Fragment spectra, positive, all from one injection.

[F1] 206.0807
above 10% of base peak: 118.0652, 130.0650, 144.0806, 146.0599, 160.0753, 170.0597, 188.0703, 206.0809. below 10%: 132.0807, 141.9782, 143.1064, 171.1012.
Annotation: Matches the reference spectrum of Indolelactic acid. Formula C11H11NO3, ion [M+H]+, structure O=C(O)C(O)Cc1c[nH]c2ccccc12. Compound class: Organoheterocyclic compounds > Indoles and derivatives. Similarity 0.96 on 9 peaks. Retention time: 66 s.
Annotated peaks: 118.0652 C8H8N+ from *c1c[nH]c2ccccc12; 130.0650 C9H8N+ indolylmethyl (quinolinium); 132.0807 C9H10N+ from *Cc1c[nH]c2ccccc12; 144.0806 C10H10N+ (loss of CH2O3); 146.0599 C9H8NO+ (loss of C2H4O2); 160.0753 C10H10NO+ (loss of CH2O2); 170.0597 C11H8NO+ (loss of 2 H2O); 188.0703 C11H10NO2+ (loss of H2O); 206.0809 C11H12NO3+ precursor

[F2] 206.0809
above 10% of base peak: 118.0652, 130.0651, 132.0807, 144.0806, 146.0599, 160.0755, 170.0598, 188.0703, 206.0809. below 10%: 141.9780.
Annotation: [M+H]+, C11H11NO3, O=C(O)C(O)Cc1c[nH]c2ccccc12, Indolelactic acid [level 2]. (Organoheterocyclic compounds > Indoles and derivatives). Retention time: 107 s.
Annotated peaks: 118.0652 C8H8N+ from *c1c[nH]c2ccccc12; 130.0651 C9H8N+ indolylmethyl (quinolinium); 132.0807 C9H10N+ from *Cc1c[nH]c2ccccc12; 144.0806 C10H10N+ (loss of CH2O3); 146.0599 C9H8NO+ (loss of C2H4O2); 160.0755 C10H10NO+ (loss of CH2O2); 170.0598 C11H8NO+ (loss of 2 H2O); 188.0703 C11H10NO2+ (loss of H2O); 206.0809 C11H12NO3+ precursor

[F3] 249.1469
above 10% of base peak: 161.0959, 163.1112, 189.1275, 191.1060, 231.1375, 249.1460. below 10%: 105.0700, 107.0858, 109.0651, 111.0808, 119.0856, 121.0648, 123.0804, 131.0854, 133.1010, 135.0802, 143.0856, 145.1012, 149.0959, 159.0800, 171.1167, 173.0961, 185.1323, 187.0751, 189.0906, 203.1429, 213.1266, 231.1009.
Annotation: [M+H]+ of C15H20O3. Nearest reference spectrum Eremofortin B, CC(C)=C1CC2(C)C(=CC1=O)C1OC1C(O)C2C; the fit is partial, so an isomer is as likely. The isomer C=C(C)C1CC2(C)C(=CC1=O)C1OC1C(O)C2C fits about as well. Retention time: 167 s.
Annotated peaks: 105.0700 C8H9+; 107.0858 C8H11+; 109.0651 C7H9O+; 119.0856 C9H11+; 121.0648 C8H9O+; 123.0804 C8H11O+; 131.0854 C10H11+; 133.1010 C10H13+; 135.0802 C9H11O+; 143.0856 C11H11+; 145.1012 C11H13+; 149.0959 C10H13O+; 159.0800 C11H11O+ (loss of C4H10O2); 161.0959 C11H13O+ (loss of C4H8O2); 163.1112 C11H15O+ (loss of C4H6O2); 171.1167 C13H15+ (loss of C2H6O3); 173.0961 C12H13O+ (loss of C3H8O2); 185.1323 C14H17+ (loss of CH2O2 + H2O); 189.0906 C12H13O2+ (loss of C3H8O); 189.1275 C13H17O+ (loss of C2H4O2); 191.1060 C12H15O2+ (loss of C3H6O); 203.1429 C14H19O+ (loss of CH2O2); 213.1266 C15H17O+ (loss of 2 H2O); 231.1375 C15H19O2+ (loss of H2O); 249.1460 C15H21O3+ precursor

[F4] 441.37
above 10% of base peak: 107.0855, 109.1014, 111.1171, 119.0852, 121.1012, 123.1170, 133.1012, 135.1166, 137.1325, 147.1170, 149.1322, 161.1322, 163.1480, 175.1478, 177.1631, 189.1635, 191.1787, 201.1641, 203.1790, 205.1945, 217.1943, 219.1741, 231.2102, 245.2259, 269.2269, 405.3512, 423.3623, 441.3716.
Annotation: [M+H-2H2O]+ of Protopanaxatriol (C30H52O4); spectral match. CC(C)=CCCC(C)(O)C1CCC2(C)C1C(O)CC1C3(C)CCC(O)C(C)(C)C3C(O)CC12C. (Prenol lipids). Retention time: 460 s.
Annotated peaks: 107.0855 C8H11+; 109.1014 C8H13+; 119.0852 C9H11+; 123.1170 C9H15+; 133.1012 C10H13+; 135.1166 C10H15+; 137.1325 C10H17+; 147.1170 C11H15+; 149.1322 C11H17+; 161.1322 C12H17+; 163.1480 C12H19+; 175.1478 C13H19+; 177.1631 C13H21+; 189.1635 C14H21+; 191.1787 C14H23+; 201.1641 C15H21+; 203.1790 C15H23+; 205.1945 C15H25+; 217.1943 C16H25+; 231.2102 C17H27+; 245.2259 C18H29+; 269.2269 C20H29+; 405.3512 C30H45+ (loss of 2 H2O); 423.3623 C30H47O+ (loss of H2O); 441.3716 C30H49O2+ precursor

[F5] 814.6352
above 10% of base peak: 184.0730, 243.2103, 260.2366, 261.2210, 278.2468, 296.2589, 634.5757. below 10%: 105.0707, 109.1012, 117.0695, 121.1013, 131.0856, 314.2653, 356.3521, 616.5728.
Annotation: Lipid: PC 38:2 (C46H88NO8P, [M+H]+). Retention time: 486 s.
Annotated peaks: 105.0707 C8H9+; 109.1012 C8H13+; 117.0695 C9H9+; 131.0856 C10H11+; 184.0730 C5H15NO4P+; 243.2103 C18H27+; 260.2366 C18H30N+; 261.2210 C18H29O+; 278.2468 C18H32NO+; 296.2589 C18H34NO2+; 356.3521 C22H46NO2+; 634.5757 C40H76NO4+

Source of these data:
Organisms in the study include: Homo sapiens, Felis catus
MS platform: qExactive
Study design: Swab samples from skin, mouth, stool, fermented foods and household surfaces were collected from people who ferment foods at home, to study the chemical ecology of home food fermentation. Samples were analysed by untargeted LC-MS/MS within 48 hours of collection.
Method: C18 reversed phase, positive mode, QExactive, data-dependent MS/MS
Extract: 70% methanol swab extract
Title: Fermentation Festival Samples GNPS
Keywords: Fermentation
Accession: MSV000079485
